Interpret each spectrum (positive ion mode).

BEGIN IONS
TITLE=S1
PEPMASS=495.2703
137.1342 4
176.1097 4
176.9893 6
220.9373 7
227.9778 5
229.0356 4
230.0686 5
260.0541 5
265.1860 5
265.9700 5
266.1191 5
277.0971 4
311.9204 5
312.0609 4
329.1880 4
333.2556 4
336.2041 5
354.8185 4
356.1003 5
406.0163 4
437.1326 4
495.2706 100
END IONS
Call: No confident match or formula. tR 389 s.

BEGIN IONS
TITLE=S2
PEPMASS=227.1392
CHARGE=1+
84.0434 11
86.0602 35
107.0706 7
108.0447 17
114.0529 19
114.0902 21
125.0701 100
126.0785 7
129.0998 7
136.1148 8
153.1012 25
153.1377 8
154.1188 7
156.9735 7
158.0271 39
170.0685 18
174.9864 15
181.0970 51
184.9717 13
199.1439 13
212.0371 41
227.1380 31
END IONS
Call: Ion C11H19N2O3+, likely [M+H]+ of C11H18N2O3; structure open. Confidence 0.95. tR 115 s.
Peak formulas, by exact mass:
  m/z 227.1380 C11H19N2O3+ (precursor)
  m/z 199.1439 C10H19N2O2+ (loss of CO)
  m/z 181.0970 C9H13N2O2+ (loss of C2H6O)
  m/z 170.0685 C7H10N2O3+•
  m/z 153.1377 C9H17N2+ (loss of C2H2O3)
  m/z 153.1012 C8H13N2O+ (loss of C3H6O2)
  m/z 125.0701 C6H9N2O+
  m/z 108.0447 C6H6NO+
  m/z 107.0706 C4H11O3+
  m/z 86.0602 C4H8NO+
  m/z 84.0434 C4H6NO+

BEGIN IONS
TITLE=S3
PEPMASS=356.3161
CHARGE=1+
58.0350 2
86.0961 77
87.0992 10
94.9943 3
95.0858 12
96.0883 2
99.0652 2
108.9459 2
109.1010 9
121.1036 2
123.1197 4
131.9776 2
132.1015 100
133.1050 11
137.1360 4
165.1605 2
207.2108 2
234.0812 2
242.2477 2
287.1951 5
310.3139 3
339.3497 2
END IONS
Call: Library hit: CCCCCCCCCCCCCCC(=O)NC(CC(C)C)C(=O)O; C21H41NO3; [M+H]+. Chain isomers are possible. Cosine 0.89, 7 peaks. tR 477 s.
Peak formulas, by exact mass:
  m/z 132.1015 C6H14NO2+
  m/z 109.1010 C8H13+
  m/z 95.0858 C7H11+
  m/z 86.0961 C5H12N+

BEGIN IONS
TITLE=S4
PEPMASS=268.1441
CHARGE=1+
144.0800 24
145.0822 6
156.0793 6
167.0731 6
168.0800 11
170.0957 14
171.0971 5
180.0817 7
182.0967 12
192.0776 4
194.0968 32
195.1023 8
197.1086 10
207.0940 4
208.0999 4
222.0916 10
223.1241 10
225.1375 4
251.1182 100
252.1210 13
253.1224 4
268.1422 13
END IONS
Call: Ion C16H18N3O+, likely [M+H]+ of C16H17N3O; structure open. Confidence 0.97. tR 262 s.
Possible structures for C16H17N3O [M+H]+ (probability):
  NC(=O)C1=CN2CCc3c([nH]c4ccccc34)C2CC1 (in silico) (0.15)
  other (0.85)
Peak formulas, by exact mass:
  m/z 268.1422 C16H18N3O+ (precursor)
  m/z 251.1182 C16H15N2O+ (loss of NH3)
  m/z 223.1241 C15H15N2+ (loss of CH3NO)
  m/z 222.0916 C15H12NO+ (loss of CH6N2)
  m/z 194.0968 C14H12N+ (loss of C2H6N2O)
  m/z 182.0967 C13H12N+ (loss of C3H6N2O)
  m/z 170.0957 C12H12N+ (loss of C4H6N2O)
  m/z 168.0800 C12H10N+
  m/z 144.0800 C10H10N+

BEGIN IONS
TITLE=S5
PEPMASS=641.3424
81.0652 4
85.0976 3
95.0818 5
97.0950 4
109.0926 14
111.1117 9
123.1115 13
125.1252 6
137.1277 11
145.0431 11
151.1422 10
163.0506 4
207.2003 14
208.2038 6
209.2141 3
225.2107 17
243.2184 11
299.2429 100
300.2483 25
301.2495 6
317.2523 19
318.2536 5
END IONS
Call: No annotation. tR 369 s.

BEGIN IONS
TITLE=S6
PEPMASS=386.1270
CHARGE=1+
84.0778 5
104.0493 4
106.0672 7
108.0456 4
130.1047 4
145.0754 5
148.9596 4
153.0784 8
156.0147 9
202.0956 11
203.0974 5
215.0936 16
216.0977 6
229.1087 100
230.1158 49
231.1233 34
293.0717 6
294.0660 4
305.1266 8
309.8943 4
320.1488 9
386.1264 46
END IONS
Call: Ion C18H20N5O3S+, likely [M+H]+ of C18H19N5O3S; structure open. Likely class: Benzene and substituted derivatives. Confidence 0.94. tR 324 s.
Possible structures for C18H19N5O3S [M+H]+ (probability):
  Nc1ccc(S(=O)(=O)Nc2nc3ccccc3nc2N2CCOCC2)cc1 (0.11)
  other (0.89)
Peak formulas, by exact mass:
  m/z 386.1264 C18H20N5O3S+ (precursor)
  m/z 320.1488 C18H18N5O+ (loss of H2O2S)
  m/z 293.0717 C12H13N4O3S+ (loss of C6H7N)
  m/z 231.1233 C12H15N4O+
  m/z 230.1158 C12H14N4O+•
  m/z 229.1087 C12H13N4O+
  m/z 145.0754 C9H9N2+

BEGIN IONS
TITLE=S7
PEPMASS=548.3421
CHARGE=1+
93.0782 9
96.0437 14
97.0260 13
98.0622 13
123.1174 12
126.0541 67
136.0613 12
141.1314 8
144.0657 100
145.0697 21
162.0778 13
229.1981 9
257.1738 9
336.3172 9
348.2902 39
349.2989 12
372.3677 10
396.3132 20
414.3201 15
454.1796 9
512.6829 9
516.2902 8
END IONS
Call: Ion formula C27H50NO10+; adduct and structure open. Confidence 0.93. tR 392 s.
Peak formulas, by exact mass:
  m/z 414.3201 C23H44NO5+
  m/z 349.2989 C22H39NO2+•
  m/z 348.2902 C22H38NO2+
  m/z 257.1738 C14H25O4+
  m/z 144.0657 C6H10NO3+
  m/z 126.0541 C6H8NO2+
  m/z 123.1174 C9H15+
  m/z 96.0437 C5H6NO+

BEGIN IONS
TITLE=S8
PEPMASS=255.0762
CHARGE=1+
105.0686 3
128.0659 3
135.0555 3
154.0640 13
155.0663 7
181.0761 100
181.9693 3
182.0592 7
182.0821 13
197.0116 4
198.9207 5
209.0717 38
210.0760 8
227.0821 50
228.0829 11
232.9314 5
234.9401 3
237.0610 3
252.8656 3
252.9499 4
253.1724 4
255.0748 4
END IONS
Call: Ion C14H11N2O3+, likely [M+H]+ of C14H10N2O3; structure open. Confidence 0.95. tR 277 s.
Possible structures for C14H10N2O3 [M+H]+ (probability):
  9H-Pyrido(3,4-b)indole-3-carboxylic acid, 1-acetyl-, CC(=O)c1nc(C(=O)O)cc2c1[nH]c1ccccc12 (0.15)
  O=C(O)c1cc2c([nH]c3ccccc32)c(C=CO)n1 (in silico) (0.10)
  other (0.75)
Peak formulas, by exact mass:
  m/z 255.0748 C14H11N2O3+ (precursor)
  m/z 227.0821 C13H11N2O2+ (loss of CO)
  m/z 209.0717 C13H9N2O+ (loss of CH2O2)
  m/z 182.0592 C12H8NO+ (loss of C2H3NO2)
  m/z 181.0761 C12H9N2+ (loss of C2H2O3)
  m/z 154.0640 C11H8N+

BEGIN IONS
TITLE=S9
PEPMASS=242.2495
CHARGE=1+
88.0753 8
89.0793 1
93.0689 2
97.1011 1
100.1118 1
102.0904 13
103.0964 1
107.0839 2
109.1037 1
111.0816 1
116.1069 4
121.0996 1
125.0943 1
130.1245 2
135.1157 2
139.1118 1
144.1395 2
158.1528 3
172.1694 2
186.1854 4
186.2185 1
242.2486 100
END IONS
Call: Ion C15H32NO+, likely [M+H]+ of C15H31NO; structure open. Confidence 0.94. tR 440 s.
Peak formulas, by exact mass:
  m/z 242.2486 C15H32NO+ (precursor)
  m/z 186.1854 C11H24NO+ (loss of C4H8)
  m/z 172.1694 C10H22NO+ (loss of C5H10)
  m/z 158.1528 C9H20NO+ (loss of C6H12)
  m/z 116.1069 C6H14NO+
  m/z 102.0904 C5H12NO+
  m/z 100.1118 C6H14N+
  m/z 97.1011 C7H13+
  m/z 93.0689 C7H9+
  m/z 88.0753 C4H10NO+

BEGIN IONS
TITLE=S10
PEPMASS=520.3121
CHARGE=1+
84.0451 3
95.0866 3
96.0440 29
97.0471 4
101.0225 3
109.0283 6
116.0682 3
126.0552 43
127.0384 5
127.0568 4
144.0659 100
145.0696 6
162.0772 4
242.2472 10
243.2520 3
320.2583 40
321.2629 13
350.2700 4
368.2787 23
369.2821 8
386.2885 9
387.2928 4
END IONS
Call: Ion C25H46NO10+, likely [M+H]+ of C25H45NO10; structure open. Confidence 0.96. tR 355 s.
Peak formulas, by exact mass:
  m/z 386.2885 C21H40NO5+
  m/z 368.2787 C21H38NO4+
  m/z 320.2583 C20H34NO2+
  m/z 242.2472 C15H32NO+
  m/z 144.0659 C6H10NO3+
  m/z 127.0384 C6H7O3+
  m/z 126.0552 C6H8NO2+
  m/z 109.0283 C6H5O2+
  m/z 96.0440 C5H6NO+

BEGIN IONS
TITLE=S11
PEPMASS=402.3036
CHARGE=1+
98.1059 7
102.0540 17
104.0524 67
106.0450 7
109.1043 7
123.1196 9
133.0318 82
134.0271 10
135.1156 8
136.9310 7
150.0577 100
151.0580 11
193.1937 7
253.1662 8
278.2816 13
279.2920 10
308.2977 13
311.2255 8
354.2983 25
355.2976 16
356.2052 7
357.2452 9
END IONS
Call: Ion C22H44NO3S+, likely [M+H]+ of C22H43NO3S; structure open. Confidence 0.94. tR 497 s.
Peak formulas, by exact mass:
  m/z 357.2452 C20H37O3S+ (loss of C2H7N)
  m/z 354.2983 C21H40NO3+ (loss of CH4S)
  m/z 193.1937 C14H25+
  m/z 151.0580 C9H11S+
  m/z 150.0577 C5H12NO2S+
  m/z 134.0271 C4H8NO2S+
  m/z 133.0318 C5H9O2S+
  m/z 104.0524 C4H10NS+
  m/z 102.0540 C4H8NO2+

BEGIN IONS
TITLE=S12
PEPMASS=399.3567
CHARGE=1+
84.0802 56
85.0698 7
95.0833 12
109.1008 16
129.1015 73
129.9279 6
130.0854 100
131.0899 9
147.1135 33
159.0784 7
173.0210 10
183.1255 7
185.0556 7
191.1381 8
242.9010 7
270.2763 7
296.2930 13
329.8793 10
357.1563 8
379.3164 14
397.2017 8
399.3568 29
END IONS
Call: Ion C23H47N2O3+, likely [M+H]+ of C23H46N2O3; structure open. Likely class: Carboxylic acids and derivatives. Confidence 0.82. tR 385 s.
Peak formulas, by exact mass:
  m/z 399.3568 C23H47N2O3+ (precursor)
  m/z 296.2930 C19H38NO+
  m/z 191.1381 C8H19N2O3+
  m/z 147.1135 C6H15N2O2+
  m/z 130.0854 C6H12NO2+
  m/z 129.1015 C6H13N2O+
  m/z 109.1008 C8H13+
  m/z 84.0802 C5H10N+

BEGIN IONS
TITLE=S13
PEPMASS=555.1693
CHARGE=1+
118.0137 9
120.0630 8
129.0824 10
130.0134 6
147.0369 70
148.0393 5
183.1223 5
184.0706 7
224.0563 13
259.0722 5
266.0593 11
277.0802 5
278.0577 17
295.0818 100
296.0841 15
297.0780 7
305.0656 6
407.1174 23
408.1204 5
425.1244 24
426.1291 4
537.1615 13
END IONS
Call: Ion C25H22F3N8O4+; neutral C25H21F3N8O4, RDBE 18; structure open. tR 190 s.
Peak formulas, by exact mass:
  m/z 537.1615 C25H20F3N8O3+ (loss of H2O)
  m/z 184.0706 C7H10N3O3+
  m/z 130.0134 C4H4NO4+
  m/z 129.0824 C6H10FN2+

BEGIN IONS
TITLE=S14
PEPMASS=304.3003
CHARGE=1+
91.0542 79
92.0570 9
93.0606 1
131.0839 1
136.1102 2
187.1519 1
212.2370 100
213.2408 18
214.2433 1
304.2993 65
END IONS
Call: Benzododecinium, CCCCCCCCCCCC[N+](C)(C)Cc1ccccc1 or a close isomer (C21H38N, [M]+). Likely class: Benzene and substituted derivatives. Confidence 0.97. tR 381 s.
Possible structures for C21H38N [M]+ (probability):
  Benzododecinium, CCCCCCCCCCCC[N+](C)(C)Cc1ccccc1 (0.97)
  other (0.03)
Peak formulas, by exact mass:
  m/z 304.2993 C21H38N+ (precursor)
  m/z 212.2370 C14H30N+ (loss of C7H8)
  m/z 91.0542 C7H7+

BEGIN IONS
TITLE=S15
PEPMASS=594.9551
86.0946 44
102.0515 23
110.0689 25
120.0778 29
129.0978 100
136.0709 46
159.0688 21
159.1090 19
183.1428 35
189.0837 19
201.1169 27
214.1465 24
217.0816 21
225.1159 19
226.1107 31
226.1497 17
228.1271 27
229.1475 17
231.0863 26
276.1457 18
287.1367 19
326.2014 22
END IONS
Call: No annotation. tR 233 s.

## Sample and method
The study covers: Staphylococcus aureus, Staphylococcus haemolyticus, Acinetobacter pittii, Pantoea conspicua
Mass spectrometer: maXis
Method: C18 reversed phase, positive mode, maXis Impact
Material: bacterial isolate extract
Extract: 50% methanol
Dataset: Metabolome vs Metagenome Project
